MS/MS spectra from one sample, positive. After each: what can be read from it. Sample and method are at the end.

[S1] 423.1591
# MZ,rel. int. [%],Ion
82.065,3,
83.049,4,
84.044,34,C4H6NO+
85.028,7,C4H5O2+
102.055,100,C4H8NO2+
111.044,9,C6H7O2+
128.070,12,C6H10NO2+
129.066,16,C5H9N2O2+
130.050,11,C5H8NO3+
131.034,3,
146.081,39,C6H12NO3+
164.092,82,C6H14NO4+
211.107,4,
214.071,4,
221.092,3,
232.081,17,C9H14NO6+ (C7H13NO5 lost)
239.102,9,C11H15N2O4+ (C5H12O7 lost)
242.066,4,
257.113,56,C11H17N2O5+ (C5H10O6 lost)
260.076,10,C10H14NO7+ (C6H13NO4 lost)
275.123,14,C11H19N2O6+ (C5H8O5 lost)
341.135,3,
369.128,3,
387.139,22,C16H23N2O9+ (2 H2O lost)
405.148,7,
Result: Ion C16H27N2O11+, likely [M+H]+ of C16H26N2O11; structure open. (p = 0.96). RT 0.7 min.

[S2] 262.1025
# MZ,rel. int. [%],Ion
126.066,11,C5H8N3O+ (C4H8O5 lost)
138.066,3,
164.930,6,
170.056,8,C6H8N3O3+ (C3H8O3 lost)
172.071,100,C6H10N3O3+ (C3H6O3 lost)
184.072,4,C7H10N3O3+ (C2H6O3 lost)
226.082,7,C9H12N3O4+ (2 H2O lost)
244.094,10,C9H14N3O5+ (H2O lost)
262.103,87,precursor
Result: Ion C9H16N3O6+, likely [M+H]+ of C9H15N3O6; structure open. (p = 0.93). RT 0.7 min.

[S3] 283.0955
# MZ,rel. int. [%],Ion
123.023,3,
135.023,12,
153.033,6,
173.039,7,
209.060,100,C14H9O2+ (C3H6O2 lost)
283.096,28,precursor
Result: Level 4: C17H15O4+. RT 0.9 min.

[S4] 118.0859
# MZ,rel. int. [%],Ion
57.034,2,C3H5O+ (C2H7NO lost)
58.065,13,C3H8N+ (C2H4O2 lost)
59.073,7,
72.044,1,C3H6NO+ (C2H6O lost)
72.081,1,C4H10N+ (CH2O2 lost)
91.054,1,
98.984,12,
99.055,2,
100.076,3,C5H10NO+ (H2O lost)
118.086,100,precursor
Result: Composition C5H12NO2+; not identified further. (p = 1.00). RT 0.7 min.

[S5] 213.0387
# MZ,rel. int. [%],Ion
55.018,5,C3H3O+ (C6H6O5 lost)
67.054,6,C5H7+ (C4H2O6 lost)
81.033,5,C5H5O+ (C4H4O5 lost)
93.034,5,C6H5O+ (C3H4O5 lost)
95.049,65,C6H7O+ (C3H2O5 lost)
99.044,4,C5H7O2+ (C4H2O4 lost)
111.045,4,C6H7O2+ (C3H2O4 lost)
112.991,8,
121.028,7,C7H5O2+ (C2H4O4 lost)
123.044,34,C7H7O2+ (C2H2O4 lost)
125.023,22,C6H5O3+ (C3H4O3 lost)
127.022,4,
131.002,21,
131.930,5,
139.039,32,C7H7O3+ (C2H2O3 lost)
141.055,10,C7H9O3+ (C2O3 lost)
146.974,3,
149.012,39,
149.023,29,C8H5O3+ (CH2O2 + H2O lost)
149.940,10,
153.018,8,C7H5O4+ (C2H4O2 lost)
167.034,71,C8H7O4+ (CH2O2 lost)
171.029,4,
171.063,11,
177.018,5,C9H5O4+ (2 H2O lost)
185.044,15,C8H9O5+ (CO lost)
194.081,4,
195.029,100,C9H7O5+ (H2O lost)
213.038,4,precursor
Result: Ion C9H9O6+, likely [M+H]+ of C9H8O6; structure open. (p = 0.88). RT 1.7 min.
Chance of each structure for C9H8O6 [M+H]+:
O=C1CC2CC(=O)OC(=O)C2CC(=O)O1 (0.08)
3-(2,5-dioxooxolan-3-yl)-3-methyloxolane-2,5-dione, CC1(C2CC(=O)OC2=O)CC(=O)OC1=O (0.07)
3-[(2,5-dioxooxolan-3-yl)methyl]oxolane-2,5-dione, O=C1CC(CC2CC(=O)OC2=O)C(=O)O1 (0.06)
none of these (0.79)

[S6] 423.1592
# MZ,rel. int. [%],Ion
84.044,29,C4H6NO+
85.028,6,C4H5O2+
102.055,100,C4H8NO2+
111.044,6,C6H7O2+
128.071,11,C6H10NO2+
129.066,13,C5H9N2O2+
130.050,9,C5H8NO3+
146.081,33,C6H12NO3+
164.092,71,C6H14NO4+
214.071,4,
232.081,16,C9H14NO6+ (C7H13NO5 lost)
239.102,7,C11H15N2O4+ (C5H12O7 lost)
242.066,3,
257.113,44,C11H17N2O5+ (C5H10O6 lost)
260.076,9,C10H14NO7+ (C6H13NO4 lost)
275.124,12,C11H19N2O6+ (C5H8O5 lost)
387.139,16,C16H23N2O9+ (2 H2O lost)
405.149,5,C16H25N2O10+ (H2O lost)
Result: Ion C16H27N2O11+, likely [M+H]+ of C16H26N2O11; structure open. Likely class: Carboxylic acids and derivatives. (p = 0.96). RT 1.7 min.

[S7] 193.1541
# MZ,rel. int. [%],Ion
58.065,15,C3H8N+ (C5H13NO3 lost)
70.065,3,
72.081,6,C4H10N+ (C4H11NO3 lost)
88.076,36,C4H10NO+ (C4H11NO2 lost)
132.102,100,C6H14NO2+ (C2H7NO lost)
193.154,78,precursor
Result: Ion C8H21N2O3+, likely [M+H]+ of C8H20N2O3; structure open. (p = 0.88). RT 0.6 min.

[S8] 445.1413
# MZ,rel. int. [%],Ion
186.073,5,C6H13NNaO4+
254.063,2,C9H13NNaO6+ (C7H13NO5 lost)
282.058,7,C10H13NNaO7+ (C6H13NO4 lost)
297.105,4,C11H18N2NaO6+ (C5H8O5 lost)
315.079,2,
315.116,42,C11H20N2NaO7+ (C5H6O4 lost)
381.122,2,
399.137,20,C15H24N2NaO9+ (CH2O2 lost)
427.132,11,C16H24N2NaO10+ (H2O lost)
445.142,100,precursor
Result: Ion C16H26N2NaO11+, likely [M+Na]+ of C16H26N2O11; structure open. Another ion of the same compound would help confirm this. (p = 0.89). RT 0.7 min.

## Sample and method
Organism or sample type: Ceratotherium simum
Instrument: Q Exactive
Preparation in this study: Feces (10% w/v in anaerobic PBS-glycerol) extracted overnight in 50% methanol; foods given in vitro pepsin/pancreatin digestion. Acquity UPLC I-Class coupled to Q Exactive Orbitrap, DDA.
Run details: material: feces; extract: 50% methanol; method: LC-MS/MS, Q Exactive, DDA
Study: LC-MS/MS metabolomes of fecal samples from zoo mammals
Tags: Feces
MassIVE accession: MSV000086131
